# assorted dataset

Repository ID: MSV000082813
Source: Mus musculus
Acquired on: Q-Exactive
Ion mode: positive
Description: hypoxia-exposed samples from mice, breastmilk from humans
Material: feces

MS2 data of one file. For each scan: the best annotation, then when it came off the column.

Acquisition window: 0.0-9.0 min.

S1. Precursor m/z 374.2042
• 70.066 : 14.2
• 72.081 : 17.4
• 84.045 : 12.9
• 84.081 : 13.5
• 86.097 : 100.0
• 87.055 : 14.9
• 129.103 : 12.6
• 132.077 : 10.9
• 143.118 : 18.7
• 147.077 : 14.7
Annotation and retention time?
C15H28N5O6+; most likely C15H27N5O6 as [M+H]+. No structure assigned. Likely class: Polypeptides. (p = 0.97). Elutes at 0.7 min.
Peak formulas, by exact mass: m/z 70.066 C4H8N+ | m/z 72.081 C4H10N+ | m/z 84.045 C4H6NO+ | m/z 84.081 C5H10N+ | m/z 86.097 C5H12N+ | m/z 87.055 C3H7N2O+ | m/z 129.103 C6H13N2O+ | m/z 132.077 C4H10N3O2+ | m/z 143.118 C7H15N2O+ | m/z 147.077 C5H11N2O3+

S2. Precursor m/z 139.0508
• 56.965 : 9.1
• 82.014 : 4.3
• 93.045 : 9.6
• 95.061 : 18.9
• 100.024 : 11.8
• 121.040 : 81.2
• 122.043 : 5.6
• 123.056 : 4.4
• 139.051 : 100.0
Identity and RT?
C6H6N2O2, [M+H]+: Urocanic acid or an isomer (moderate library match). O=C(O)C=Cc1c[nH]cn1. Elutes at 0.3 min.
Peak formulas, by exact mass: m/z 93.045 C5H5N2+ loss of CH2O2 | m/z 95.061 C5H7N2+ loss of CO2 | m/z 121.040 C6H5N2O+ loss of H2O | m/z 139.051 precursor

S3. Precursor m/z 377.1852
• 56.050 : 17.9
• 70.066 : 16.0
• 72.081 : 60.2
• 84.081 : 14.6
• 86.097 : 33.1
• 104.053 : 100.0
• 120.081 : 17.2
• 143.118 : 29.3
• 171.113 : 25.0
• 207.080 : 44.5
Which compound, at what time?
C15H29N4O5S+; most likely C15H28N4O5S as [M+H]+. No structure assigned. (p = 0.98). Elutes at 0.7 min.
Candidates for C15H28N4O5S [M+H]+, with the chance of each: CSCCC(NC(=O)C(C)NC(=O)C(N)C(C)C)C(=O)NCC(=O)O (in silico) (10%) | none of these (90%)
Peak formulas, by exact mass: m/z 56.050 C3H6N+ | m/z 70.066 C4H8N+ | m/z 72.081 C4H10N+ | m/z 84.081 C5H10N+ | m/z 86.097 C5H12N+ | m/z 104.053 C4H10NS+ | m/z 120.081 C8H10N+ | m/z 143.118 C7H15N2O+ | m/z 171.113 C8H15N2O2+

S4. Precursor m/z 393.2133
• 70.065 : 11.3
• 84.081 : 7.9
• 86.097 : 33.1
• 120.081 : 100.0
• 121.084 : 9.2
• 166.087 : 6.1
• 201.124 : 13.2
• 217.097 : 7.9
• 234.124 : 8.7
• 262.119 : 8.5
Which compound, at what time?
C19H29N4O5+; most likely C19H28N4O5 as [M+H]+. No structure assigned. (p = 0.98). Elutes at 2.4 min.
Peak formulas, by exact mass: m/z 70.065 C4H8N+ | m/z 84.081 C5H10N+ | m/z 86.097 C5H12N+ | m/z 120.081 C8H10N+ | m/z 166.087 C9H12NO2+ | m/z 201.124 C9H17N2O3+ loss of C10H12N2O2 | m/z 217.097 C12H13N2O2+ loss of C7H16N2O3 | m/z 234.124 C12H16N3O2+ loss of C7H13NO3 | m/z 262.119 C13H16N3O3+ loss of C6H13NO2

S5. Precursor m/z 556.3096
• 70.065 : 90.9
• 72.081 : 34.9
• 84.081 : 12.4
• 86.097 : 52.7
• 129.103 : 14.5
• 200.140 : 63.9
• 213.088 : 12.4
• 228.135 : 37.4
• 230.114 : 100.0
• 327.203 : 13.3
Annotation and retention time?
C24H42N7O8+; most likely C24H41N7O8 as [M+H]+. No structure assigned. (p = 0.95). Elutes at 1.8 min.
Candidates for C24H41N7O8 [M+H]+, with the chance of each: CCC(C)C(NC(=O)C(N)CC(N)=O)C(=O)NC(C(=O)N1CCCC1C(=O)NC(CC(N)=O)C(=O)O)C(C)C (in silico) (12%) | CC(C)CC(NC(=O)C(N)CC(N)=O)C(=O)NC(C(=O)N1CCCC1C(=O)NC(CC(N)=O)C(=O)O)C(C)C (in silico) (3%) | none of these (85%)
Peak formulas, by exact mass: m/z 70.065 C4H8N+ | m/z 72.081 C4H10N+ | m/z 84.081 C5H10N+ | m/z 86.097 C5H12N+ | m/z 129.103 C6H13N2O+ | m/z 200.140 C9H18N3O2+ | m/z 213.088 C9H13N2O4+ | m/z 228.135 C10H18N3O3+ | m/z 230.114 C9H16N3O4+

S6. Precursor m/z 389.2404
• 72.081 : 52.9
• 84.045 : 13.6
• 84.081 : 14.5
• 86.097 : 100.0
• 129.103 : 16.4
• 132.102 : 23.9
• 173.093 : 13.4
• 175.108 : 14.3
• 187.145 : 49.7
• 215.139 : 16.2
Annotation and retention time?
C17H33N4O6+; most likely C17H32N4O6 as [M+H]+. No structure assigned. (p = 0.94). Elutes at 1.3 min.
Peak formulas, by exact mass: m/z 72.081 C4H10N+ | m/z 84.045 C4H6NO+ | m/z 84.081 C5H10N+ | m/z 86.097 C5H12N+ | m/z 129.103 C6H13N2O+ | m/z 132.102 C6H14NO2+ | m/z 173.093 C7H13N2O3+ | m/z 175.108 C7H15N2O3+ | m/z 187.145 C9H19N2O2+ | m/z 215.139 C10H19N2O3+ loss of C7H14N2O3

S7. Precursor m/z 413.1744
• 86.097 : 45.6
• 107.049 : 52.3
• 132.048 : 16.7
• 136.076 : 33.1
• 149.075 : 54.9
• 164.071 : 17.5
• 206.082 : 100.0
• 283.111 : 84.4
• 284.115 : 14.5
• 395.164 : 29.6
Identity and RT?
C19H29N2O6S+; most likely C19H28N2O6S as [M+H]+. No structure assigned. (p = 0.97). Elutes at 2.7 min.
Candidates for C19H28N2O6S [M+H]+, with the chance of each: CC(C)(CO)C(O)C(=O)NCCC(=O)NCCSC(=O)Cc1ccc(O)cc1 (in silico) (18%) | none of these (82%)
Peak formulas, by exact mass: m/z 86.097 C5H12N+ | m/z 107.049 C7H7O+ | m/z 132.048 C5H10NOS+ | m/z 136.076 C8H10NO+ | m/z 149.075 C5H13N2OS+ | m/z 164.071 C9H10NO2+ | m/z 206.082 C11H12NO3+ | m/z 283.111 C13H19N2O3S+ loss of C6H10O3 | m/z 395.164 C19H27N2O5S+ loss of H2O

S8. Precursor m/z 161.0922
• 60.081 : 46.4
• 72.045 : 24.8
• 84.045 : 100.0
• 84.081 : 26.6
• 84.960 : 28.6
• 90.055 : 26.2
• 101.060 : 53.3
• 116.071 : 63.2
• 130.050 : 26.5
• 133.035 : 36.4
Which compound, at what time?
C6H13N2O3+; most likely C6H12N2O3 as [M+H]+. No structure assigned. (p = 0.96). Elutes at 0.3 min.
Peak formulas, by exact mass: m/z 60.081 C3H10N+ loss of C3H3NO3 | m/z 72.045 C3H6NO+ loss of C3H7NO2 | m/z 84.045 C4H6NO+ loss of C2H7NO2 | m/z 84.081 C5H10N+ loss of CH3NO3 | m/z 90.055 C3H8NO2+ loss of C3H5NO | m/z 101.060 C5H9O2+ loss of CH4N2O | m/z 116.071 C5H10NO2+ loss of CH3NO | m/z 130.050 C5H8NO3+ loss of CH5N

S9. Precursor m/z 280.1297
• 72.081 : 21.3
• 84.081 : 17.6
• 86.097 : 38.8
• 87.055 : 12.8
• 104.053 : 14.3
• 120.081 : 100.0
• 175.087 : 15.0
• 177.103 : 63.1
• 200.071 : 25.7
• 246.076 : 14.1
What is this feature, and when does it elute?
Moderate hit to asparaginyl-phenylalanine, c1cccc(CC(NC(=O)C(N)CC(N)=O)C(=O)O)c1; C13H17N3O4 as [M+H]+. The formula is firmer than the structure. Elutes at 0.9 min.
Peak formulas, by exact mass: m/z 72.081 C4H10N+ | m/z 84.081 C5H10N+ loss of C8H8N2O4 | m/z 86.097 C5H12N+ loss of C8H6N2O4 | m/z 87.055 C3H7N2O+ loss of C10H11NO3 | m/z 120.081 C8H10N+ loss of C5H8N2O4 | m/z 175.087 C10H11N2O+ loss of C3H7NO3 | m/z 177.103 C10H13N2O+ loss of C3H5NO3 | m/z 200.071 C12H10NO2+ loss of CH8N2O2

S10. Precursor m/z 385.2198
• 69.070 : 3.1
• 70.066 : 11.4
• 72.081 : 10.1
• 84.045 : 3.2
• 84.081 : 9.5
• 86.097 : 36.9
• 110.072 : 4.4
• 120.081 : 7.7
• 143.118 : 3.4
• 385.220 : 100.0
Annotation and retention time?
Formula C16H28N6O5 ([M+H]+), rings plus double bonds: 6. No structure assigned. Elutes at 2.5 min.
Peak formulas, by exact mass: m/z 69.070 C5H9+ | m/z 70.066 C4H8N+ | m/z 72.081 C4H10N+ | m/z 84.045 C4H6NO+ | m/z 84.081 C5H10N+ | m/z 86.097 C5H12N+ | m/z 110.072 C5H8N3+ | m/z 120.081 C8H10N+ | m/z 143.118 C7H15N2O+ | m/z 385.220 precursor

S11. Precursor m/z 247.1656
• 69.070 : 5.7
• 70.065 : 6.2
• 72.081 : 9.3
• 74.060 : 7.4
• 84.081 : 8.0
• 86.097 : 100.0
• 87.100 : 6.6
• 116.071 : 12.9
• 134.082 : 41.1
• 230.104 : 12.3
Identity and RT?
Ion formula C11H23N2O4+; adduct and structure open. (p = 1.00). Elutes at 0.9 min.
Peak formulas, by exact mass: m/z 69.070 C5H9+ loss of C6H14N2O4 | m/z 70.065 C4H8N+ loss of C7H15NO4 | m/z 72.081 C4H10N+ loss of C7H13NO4 | m/z 74.060 C3H8NO+ loss of C8H15NO3 | m/z 84.081 C5H10N+ loss of C6H13NO4 | m/z 86.097 C5H12N+ loss of C6H11NO4 | m/z 116.071 C5H10NO2+ loss of C6H13NO2 | m/z 134.082 C5H12NO3+ loss of C6H11NO

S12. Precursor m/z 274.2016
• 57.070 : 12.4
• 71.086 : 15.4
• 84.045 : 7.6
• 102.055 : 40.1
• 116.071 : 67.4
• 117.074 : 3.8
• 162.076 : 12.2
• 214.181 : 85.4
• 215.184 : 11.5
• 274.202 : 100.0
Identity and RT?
C14H28NO4+; most likely C14H27NO4 as [M+H]+. No structure assigned. (p = 0.89). Elutes at 2.7 min.
Peak formulas, by exact mass: m/z 57.070 C4H9+ | m/z 71.086 C5H11+ | m/z 84.045 C4H6NO+ loss of C10H22O3 | m/z 102.055 C4H8NO2+ loss of C10H20O2 | m/z 116.071 C5H10NO2+ loss of C9H18O2 | m/z 162.076 C6H12NO4+ loss of C8H16 | m/z 214.181 C12H24NO2+ loss of C2H4O2 | m/z 274.202 precursor

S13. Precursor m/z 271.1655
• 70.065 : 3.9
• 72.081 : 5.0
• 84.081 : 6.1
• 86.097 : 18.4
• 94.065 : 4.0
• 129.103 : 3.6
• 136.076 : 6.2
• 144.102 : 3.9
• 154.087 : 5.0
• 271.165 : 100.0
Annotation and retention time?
Ion formula probably C13H23N2O4+. (p = 0.50). Elutes at 1.7 min.
Peak formulas, by exact mass: m/z 70.065 C4H8N+ | m/z 72.081 C4H10N+ loss of C9H13NO4 | m/z 84.081 C5H10N+ loss of C8H13NO4 | m/z 86.097 C5H12N+ loss of C8H11NO4 | m/z 94.065 C6H8N+ loss of C7H15NO4 | m/z 129.103 C6H13N2O+ loss of C7H10O3 | m/z 136.076 C8H10NO+ loss of C5H13NO3 | m/z 144.102 C7H14NO2+ loss of C6H9NO2 | m/z 154.087 C8H12NO2+ loss of C5H11NO2 | m/z 271.165 precursor

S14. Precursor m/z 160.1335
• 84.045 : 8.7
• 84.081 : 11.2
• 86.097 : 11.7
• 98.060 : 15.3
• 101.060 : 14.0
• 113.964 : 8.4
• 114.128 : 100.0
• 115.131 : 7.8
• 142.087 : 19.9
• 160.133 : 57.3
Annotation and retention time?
Ion formula C8H18NO2+; adduct and structure open. Likely class: Carboxylic acids and derivatives. (p = 1.00). Elutes at 0.4 min.
Peak formulas, by exact mass: m/z 84.045 C4H6NO+ loss of C4H12O | m/z 84.081 C5H10N+ loss of C3H8O2 | m/z 86.097 C5H12N+ loss of C3H6O2 | m/z 98.060 C5H8NO+ loss of C3H10O | m/z 101.060 C5H9O2+ loss of C3H9N | m/z 114.128 C7H16N+ loss of CH2O2 | m/z 160.133 precursor

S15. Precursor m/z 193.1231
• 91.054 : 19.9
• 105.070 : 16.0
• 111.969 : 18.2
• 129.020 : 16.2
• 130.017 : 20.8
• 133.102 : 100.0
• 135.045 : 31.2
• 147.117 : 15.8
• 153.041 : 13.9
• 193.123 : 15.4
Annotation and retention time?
Ion formula C12H17O2+; adduct and structure open. (p = 0.98). Elutes at 2.3 min.
Candidates for C12H16O2 [M+H]+, with the chance of each: Dimethylbenzylcarbinyl acetate, CC(=O)OC(C)(C)Cc1ccccc1 (11%) | CC(=O)OC1CC2CC1C1CC=CC21 (8%) | none of these (81%)
Peak formulas, by exact mass: m/z 91.054 C7H7+ loss of C5H10O2 | m/z 105.070 C8H9+ loss of C4H8O2 | m/z 133.102 C10H13+ loss of C2H4O2 | m/z 135.045 C8H7O2+ loss of C4H10 | m/z 147.117 C11H15+ loss of CH2O2 | m/z 193.123 precursor

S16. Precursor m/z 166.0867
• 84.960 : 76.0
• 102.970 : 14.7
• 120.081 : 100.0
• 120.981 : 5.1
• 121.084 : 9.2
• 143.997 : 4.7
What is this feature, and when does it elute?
Ion formula C9H12NO2+; adduct and structure open. Possibly formed in the source. (p = 1.00). Elutes at 1.0 min.
Peak formulas, by exact mass: m/z 120.081 C8H10N+ loss of CH2O2

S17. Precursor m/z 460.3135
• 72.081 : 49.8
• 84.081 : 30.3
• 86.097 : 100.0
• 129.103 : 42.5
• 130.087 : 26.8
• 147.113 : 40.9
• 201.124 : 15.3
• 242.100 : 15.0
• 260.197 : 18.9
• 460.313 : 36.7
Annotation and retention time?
C21H42N5O6+; most likely C21H41N5O6 as [M+H]+. No structure assigned. (p = 0.91). Elutes at 0.6 min.
Candidates for C21H41N5O6 [M+H]+, with the chance of each: CC(C)CC(N)C(=O)NC(C(=O)NC(C(=O)NC(CCCCN)C(=O)O)C(C)C)C(C)O (in silico) (6%) | CC(C)CC(NC(=O)C(NC(=O)C(N)C(C)C)C(C)O)C(=O)NC(CCCCN)C(=O)O (in silico) (4%) | none of these (90%)
Peak formulas, by exact mass: m/z 72.081 C4H10N+ | m/z 84.081 C5H10N+ | m/z 86.097 C5H12N+ | m/z 129.103 C6H13N2O+ | m/z 130.087 C6H12NO2+ | m/z 147.113 C6H15N2O2+ | m/z 201.124 C9H17N2O3+ | m/z 260.197 C12H26N3O3+ | m/z 460.313 precursor

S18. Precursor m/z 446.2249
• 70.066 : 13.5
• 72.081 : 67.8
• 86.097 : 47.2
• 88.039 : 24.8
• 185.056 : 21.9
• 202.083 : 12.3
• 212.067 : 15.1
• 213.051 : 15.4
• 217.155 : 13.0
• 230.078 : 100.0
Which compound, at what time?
C18H32N5O8+; most likely C18H31N5O8 as [M+H]+. No structure assigned. (p = 0.98). Elutes at 1.1 min.
Peak formulas, by exact mass: m/z 70.066 C4H8N+ | m/z 72.081 C4H10N+ | m/z 86.097 C5H12N+ | m/z 88.039 C3H6NO2+ | m/z 185.056 C7H9N2O4+ | m/z 202.083 C7H12N3O4+ | m/z 212.067 C8H10N3O4+ | m/z 213.051 C8H9N2O5+ | m/z 217.155 C10H21N2O3+ | m/z 230.078 C8H12N3O5+

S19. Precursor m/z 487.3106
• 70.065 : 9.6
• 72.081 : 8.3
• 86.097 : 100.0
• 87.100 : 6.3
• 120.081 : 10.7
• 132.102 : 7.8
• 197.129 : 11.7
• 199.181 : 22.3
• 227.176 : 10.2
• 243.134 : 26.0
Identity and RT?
Ion formula C23H43N4O7+; adduct and structure open. (p = 0.97). Elutes at 2.6 min.
Peak formulas, by exact mass: m/z 70.065 C4H8N+ | m/z 72.081 C4H10N+ | m/z 86.097 C5H12N+ | m/z 120.081 C8H10N+ | m/z 132.102 C6H14NO2+ | m/z 197.129 C10H17N2O2+ | m/z 199.181 C11H23N2O+ | m/z 227.176 C12H23N2O2+ | m/z 243.134 C11H19N2O4+

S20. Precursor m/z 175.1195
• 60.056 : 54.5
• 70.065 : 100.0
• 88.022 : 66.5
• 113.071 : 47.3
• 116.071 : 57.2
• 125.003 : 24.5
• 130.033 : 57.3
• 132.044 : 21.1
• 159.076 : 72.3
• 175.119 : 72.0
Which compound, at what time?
Ion formula C6H15N4O2+; adduct and structure open. Likely class: Carboxylic acids and derivatives. Possibly formed in the source. (p = 0.95). Elutes at 2.7 min.
Peak formulas, by exact mass: m/z 70.065 C4H8N+ loss of C2H7N3O2 | m/z 113.071 C5H9N2O+ loss of CH6N2O | m/z 116.071 C5H10NO2+ loss of CH5N3 | m/z 175.119 precursor

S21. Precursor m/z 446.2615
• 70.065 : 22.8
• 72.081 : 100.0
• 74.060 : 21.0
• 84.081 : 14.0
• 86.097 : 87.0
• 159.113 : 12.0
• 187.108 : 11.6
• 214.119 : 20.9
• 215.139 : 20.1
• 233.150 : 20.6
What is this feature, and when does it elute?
C19H36N5O7+; most likely C19H35N5O7 as [M+H]+. No structure assigned. (p = 0.93). Elutes at 1.6 min.
Peak formulas, by exact mass: m/z 70.065 C4H8N+ | m/z 72.081 C4H10N+ | m/z 74.060 C3H8NO+ | m/z 84.081 C5H10N+ | m/z 86.097 C5H12N+ | m/z 159.113 C7H15N2O2+ | m/z 187.108 C8H15N2O3+ | m/z 214.119 C9H16N3O3+ | m/z 215.139 C10H19N2O3+ | m/z 233.150 C10H21N2O4+

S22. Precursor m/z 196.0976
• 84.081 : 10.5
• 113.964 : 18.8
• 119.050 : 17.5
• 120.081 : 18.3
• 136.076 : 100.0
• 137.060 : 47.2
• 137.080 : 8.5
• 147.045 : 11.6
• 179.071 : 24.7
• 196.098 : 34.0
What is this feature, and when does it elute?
Ion formula probably C10H14NO3+. (p = 0.74). Elutes at 0.6 min.
Candidates for C10H13NO3 [M+H]+, with the chance of each: Tyrosine methyl ester, COC(=O)C(N)Cc1ccc(O)cc1 (45%) | none of these (55%)
Peak formulas, by exact mass: m/z 84.081 C5H10N+ loss of C5H4O3 | m/z 119.050 C8H7O+ loss of C2H7NO2 | m/z 120.081 C8H10N+ loss of C2H4O3 | m/z 136.076 C8H10NO+ loss of C2H4O2 | m/z 137.060 C8H9O2+ loss of C2H5NO | m/z 147.045 C9H7O2+ loss of CH7NO | m/z 179.071 C10H11O3+ loss of NH3 | m/z 196.098 precursor

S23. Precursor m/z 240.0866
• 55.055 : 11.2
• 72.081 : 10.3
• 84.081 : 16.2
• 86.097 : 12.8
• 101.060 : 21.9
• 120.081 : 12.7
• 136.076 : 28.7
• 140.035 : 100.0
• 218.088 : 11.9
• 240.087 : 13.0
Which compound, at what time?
Ion formula probably C11H14NO5+. (p = 0.50). Elutes at 0.4 min.
Peak formulas, by exact mass: m/z 55.055 C4H7+ loss of C7H7NO5 | m/z 72.081 C4H10N+ loss of C7H4O5 | m/z 84.081 C5H10N+ loss of C6H4O5 | m/z 101.060 C5H9O2+ loss of C6H5NO3 | m/z 120.081 C8H10N+ loss of C3H4O5 | m/z 136.076 C8H10NO+ loss of C3H4O4 | m/z 140.035 C6H6NO3+ loss of C5H8O2 | m/z 240.087 precursor

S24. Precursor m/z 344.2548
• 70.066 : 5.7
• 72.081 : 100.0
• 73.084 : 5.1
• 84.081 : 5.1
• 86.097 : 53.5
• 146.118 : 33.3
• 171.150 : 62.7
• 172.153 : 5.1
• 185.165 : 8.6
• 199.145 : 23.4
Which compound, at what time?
C17H34N3O4+; most likely C17H33N3O4 as [M+H]+. No structure assigned. Likely class: Polypeptides. (p = 0.99). Elutes at 2.7 min.
Candidates for C17H33N3O4 [M+H]+, with the chance of each: CCC(C)C(NC(=O)C(NC(=O)C(N)C(C)C)C(C)C)C(=O)OC (in silico) (10%) | none of these (90%)
Peak formulas, by exact mass: m/z 70.066 C4H8N+ | m/z 72.081 C4H10N+ | m/z 84.081 C5H10N+ | m/z 86.097 C5H12N+ | m/z 146.118 C7H16NO2+ loss of C10H18N2O2 | m/z 171.150 C9H19N2O+ loss of C8H15NO3 | m/z 185.165 C10H21N2O+ loss of C7H13NO3 | m/z 199.145 C10H19N2O2+ loss of C7H15NO2

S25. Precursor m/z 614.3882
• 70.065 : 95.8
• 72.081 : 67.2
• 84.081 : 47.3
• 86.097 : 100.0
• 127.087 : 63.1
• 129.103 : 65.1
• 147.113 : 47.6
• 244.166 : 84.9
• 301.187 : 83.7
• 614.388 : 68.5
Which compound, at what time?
C28H52N7O8+; most likely C28H51N7O8 as [M+H]+. No structure assigned. (p = 0.97). Elutes at 1.5 min.
Candidates for C28H51N7O8 [M+H]+, with the chance of each: CC(C)CC(NC(=O)C(NC(=O)C(N)C(C)C)C(C)O)C(=O)NCC(=O)N1CCCC1C(=O)NC(CCCCN)C(=O)O (in silico) (14%) | none of these (86%)
Peak formulas, by exact mass: m/z 70.065 C4H8N+ | m/z 72.081 C4H10N+ | m/z 84.081 C5H10N+ | m/z 86.097 C5H12N+ | m/z 127.087 C6H11N2O+ | m/z 129.103 C6H13N2O+ | m/z 147.113 C6H15N2O2+ | m/z 244.166 C11H22N3O3+ | m/z 301.187 C13H25N4O4+ | m/z 614.388 precursor

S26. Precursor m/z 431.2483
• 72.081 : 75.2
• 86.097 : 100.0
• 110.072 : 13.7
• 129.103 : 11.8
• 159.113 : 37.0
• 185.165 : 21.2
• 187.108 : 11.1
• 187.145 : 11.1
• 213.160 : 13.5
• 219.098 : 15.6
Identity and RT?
C19H35N4O7+; most likely C19H34N4O7 as [M+H]+. No structure assigned. (p = 0.97). Elutes at 1.1 min.
Peak formulas, by exact mass: m/z 72.081 C4H10N+ | m/z 86.097 C5H12N+ | m/z 110.072 C5H8N3+ | m/z 129.103 C6H13N2O+ | m/z 159.113 C7H15N2O2+ | m/z 185.165 C10H21N2O+ | m/z 187.108 C8H15N2O3+ | m/z 187.145 C9H19N2O2+ | m/z 213.160 C11H21N2O2+ | m/z 219.098 C8H15N2O5+

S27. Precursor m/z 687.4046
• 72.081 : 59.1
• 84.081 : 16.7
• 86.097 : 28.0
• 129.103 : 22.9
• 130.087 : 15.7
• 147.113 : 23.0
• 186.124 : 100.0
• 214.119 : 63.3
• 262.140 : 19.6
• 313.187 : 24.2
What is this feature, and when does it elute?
C30H55N8O10+; most likely C30H54N8O10 as [M+H]+. No structure assigned. (p = 0.98). Elutes at 1.5 min.
Peak formulas, by exact mass: m/z 72.081 C4H10N+ | m/z 84.081 C5H10N+ | m/z 86.097 C5H12N+ | m/z 129.103 C6H13N2O+ | m/z 130.087 C6H12NO2+ | m/z 147.113 C6H15N2O2+ | m/z 186.124 C8H16N3O2+ | m/z 214.119 C9H16N3O3+ | m/z 262.140 C10H20N3O5+

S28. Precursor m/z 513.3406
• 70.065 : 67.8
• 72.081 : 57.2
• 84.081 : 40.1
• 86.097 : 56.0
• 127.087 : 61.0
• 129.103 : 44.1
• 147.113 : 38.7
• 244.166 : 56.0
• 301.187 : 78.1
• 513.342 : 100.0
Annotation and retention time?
C24H45N6O6+; most likely C24H44N6O6 as [M+H]+. No structure assigned. (p = 0.94). Elutes at 0.7 min.
Peak formulas, by exact mass: m/z 70.065 C4H8N+ | m/z 72.081 C4H10N+ | m/z 84.081 C5H10N+ | m/z 86.097 C5H12N+ | m/z 127.087 C6H11N2O+ | m/z 129.103 C6H13N2O+ | m/z 147.113 C6H15N2O2+ | m/z 244.166 C11H22N3O3+ | m/z 301.187 C13H25N4O4+ | m/z 513.342 precursor

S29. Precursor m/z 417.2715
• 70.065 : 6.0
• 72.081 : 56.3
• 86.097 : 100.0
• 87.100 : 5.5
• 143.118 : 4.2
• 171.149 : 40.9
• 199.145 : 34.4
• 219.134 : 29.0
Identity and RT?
C19H37N4O6+; most likely C19H36N4O6 as [M+H]+. No structure assigned. (p = 0.98). Elutes at 1.6 min.
Candidates for C19H36N4O6 [M+H]+, with the chance of each: CCC(C)C(NC(=O)C(NC(=O)C(N)C(C)C)C(C)C)C(=O)NC(CO)C(=O)O (in silico) (8%) | CC(C)CC(NC(=O)C(NC(=O)C(N)C(C)C)C(C)C)C(=O)NC(CO)C(=O)O (in silico) (3%) | none of these (89%)
Peak formulas, by exact mass: m/z 70.065 C4H8N+ | m/z 72.081 C4H10N+ | m/z 86.097 C5H12N+ | m/z 143.118 C7H15N2O+ | m/z 171.149 C9H19N2O+ | m/z 199.145 C10H19N2O2+ | m/z 219.134 C9H19N2O4+ loss of C10H18N2O2

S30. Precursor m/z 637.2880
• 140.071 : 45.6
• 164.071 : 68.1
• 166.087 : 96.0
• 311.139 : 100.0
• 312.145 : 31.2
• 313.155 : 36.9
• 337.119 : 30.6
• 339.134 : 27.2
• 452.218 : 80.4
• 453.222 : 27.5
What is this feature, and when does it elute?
C33H41N4O9+; most likely C33H40N4O9 as [M+H]+. No structure assigned. (p = 0.90). Elutes at 2.6 min.
Candidates for C33H40N4O9 [M+H]+, with the chance of each: CC1=C(CCC(=O)O)C(=Cc2[nH]c(CC3NC(=O)C(C(O)CO)=C3C)c(C)c2CCC(=O)O)N=C1C=C1NC(=O)C(C)=C1CCO (in silico) (6%) | Cc1c(C=O)[nH]c(Cc2[nH]c3c(c2C)C(=O)C(C(=O)O)C3c2[nH]c(CC3NC(=O)C(CO)C3C)c(C)c2CCC(=O)O)c1CCO (in silico) (5%) | none of these (89%)
Peak formulas, by exact mass: m/z 140.071 C7H10NO2+ | m/z 164.071 C9H10NO2+ | m/z 166.087 C9H12NO2+ | m/z 311.139 C18H19N2O3+ | m/z 313.155 C18H21N2O3+ | m/z 337.119 C19H17N2O4+ | m/z 339.134 C19H19N2O4+ | m/z 452.218 C25H30N3O5+ loss of C8H11NO4

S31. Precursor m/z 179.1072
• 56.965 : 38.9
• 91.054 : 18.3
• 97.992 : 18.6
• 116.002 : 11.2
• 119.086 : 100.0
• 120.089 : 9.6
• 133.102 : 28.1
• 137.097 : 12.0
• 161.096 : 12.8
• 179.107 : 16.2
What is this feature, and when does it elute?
Ion formula C11H15O2+; adduct and structure open. (p = 1.00). Elutes at 2.3 min.
Peak formulas, by exact mass: m/z 91.054 C7H7+ loss of C4H8O2 | m/z 119.086 C9H11+ loss of C2H4O2 | m/z 133.102 C10H13+ loss of CH2O2 | m/z 137.097 C9H13O+ loss of C2H2O | m/z 161.096 C11H13O+ loss of H2O | m/z 179.107 precursor

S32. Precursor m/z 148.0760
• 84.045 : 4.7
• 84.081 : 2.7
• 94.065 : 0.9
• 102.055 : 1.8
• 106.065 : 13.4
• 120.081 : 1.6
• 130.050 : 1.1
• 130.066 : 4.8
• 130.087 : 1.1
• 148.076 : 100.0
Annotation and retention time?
Ion formula C9H10NO+; adduct and structure open. (p = 1.00). Elutes at 2.5 min.
Peak formulas, by exact mass: m/z 84.045 C4H6NO+ loss of C5H4 | m/z 94.065 C6H8N+ loss of C3H2O | m/z 106.065 C7H8N+ loss of C2H2O | m/z 120.081 C8H10N+ loss of CO | m/z 130.066 C9H8N+ loss of H2O | m/z 148.076 precursor

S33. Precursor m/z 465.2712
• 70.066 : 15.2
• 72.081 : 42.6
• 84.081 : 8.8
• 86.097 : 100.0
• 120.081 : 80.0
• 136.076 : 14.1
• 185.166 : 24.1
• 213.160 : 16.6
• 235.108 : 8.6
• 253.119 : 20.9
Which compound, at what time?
Ion formula C23H37N4O6+; adduct and structure open. Likely class: Polypeptides. (p = 1.00). Elutes at 2.3 min.
Peak formulas, by exact mass: m/z 70.066 C4H8N+ | m/z 72.081 C4H10N+ | m/z 84.081 C5H10N+ | m/z 86.097 C5H12N+ | m/z 120.081 C8H10N+ | m/z 136.076 C8H10NO+ | m/z 185.166 C10H21N2O+ | m/z 213.160 C11H21N2O2+ | m/z 235.108 C12H15N2O3+ | m/z 253.119 C12H17N2O4+

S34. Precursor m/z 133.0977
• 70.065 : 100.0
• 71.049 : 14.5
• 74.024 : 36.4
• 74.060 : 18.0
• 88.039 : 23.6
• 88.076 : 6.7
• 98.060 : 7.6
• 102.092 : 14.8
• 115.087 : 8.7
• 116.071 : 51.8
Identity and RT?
Ion formula C5H13N2O2+; adduct and structure open. Likely class: Carboxylic acids and derivatives. (p = 1.00). Elutes at 0.3 min.
Peak formulas, by exact mass: m/z 70.065 C4H8N+ loss of CH5NO2 | m/z 71.049 C4H7O+ loss of CH6N2O | m/z 74.024 C2H4NO2+ loss of C3H9N | m/z 74.060 C3H8NO+ loss of C2H5NO | m/z 88.039 C3H6NO2+ loss of C2H7N | m/z 88.076 C4H10NO+ loss of CH3NO | m/z 98.060 C5H8NO+ loss of H2O + NH3 | m/z 115.087 C5H11N2O+ loss of H2O | m/z 116.071 C5H10NO2+ loss of NH3

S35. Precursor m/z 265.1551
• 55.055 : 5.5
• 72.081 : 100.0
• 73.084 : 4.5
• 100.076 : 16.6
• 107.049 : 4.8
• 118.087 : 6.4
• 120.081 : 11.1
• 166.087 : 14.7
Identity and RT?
C14H21N2O3+; most likely C14H20N2O3 as [M+H]+. No structure assigned. (p = 0.99). Elutes at 2.3 min.
Candidates for C14H20N2O3 [M+H]+, with the chance of each: Valylphenylalanine, CC(C)C(N)C(=O)NC(Cc1ccccc1)C(=O)O (39%) | none of these (61%)
Peak formulas, by exact mass: m/z 55.055 C4H7+ | m/z 72.081 C4H10N+ loss of C10H11NO3 | m/z 100.076 C5H10NO+ loss of C9H11NO2 | m/z 107.049 C7H7O+ loss of C7H14N2O2 | m/z 118.087 C5H12NO2+ loss of C9H9NO | m/z 120.081 C8H10N+ loss of C6H11NO3 | m/z 166.087 C9H12NO2+ loss of C5H9NO

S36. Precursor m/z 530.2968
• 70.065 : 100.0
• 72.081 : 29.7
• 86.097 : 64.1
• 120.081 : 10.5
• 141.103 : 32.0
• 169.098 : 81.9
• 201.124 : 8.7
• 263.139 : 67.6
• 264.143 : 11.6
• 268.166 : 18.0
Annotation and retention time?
Ion formula C27H40N5O6+; adduct and structure open. (p = 0.92). Elutes at 2.5 min.
Peak formulas, by exact mass: m/z 70.065 C4H8N+ | m/z 72.081 C4H10N+ | m/z 86.097 C5H12N+ | m/z 120.081 C8H10N+ | m/z 141.103 C7H13N2O+ | m/z 169.098 C8H13N2O2+ | m/z 201.124 C9H17N2O3+ | m/z 263.139 C14H19N2O3+ | m/z 268.166 C13H22N3O3+
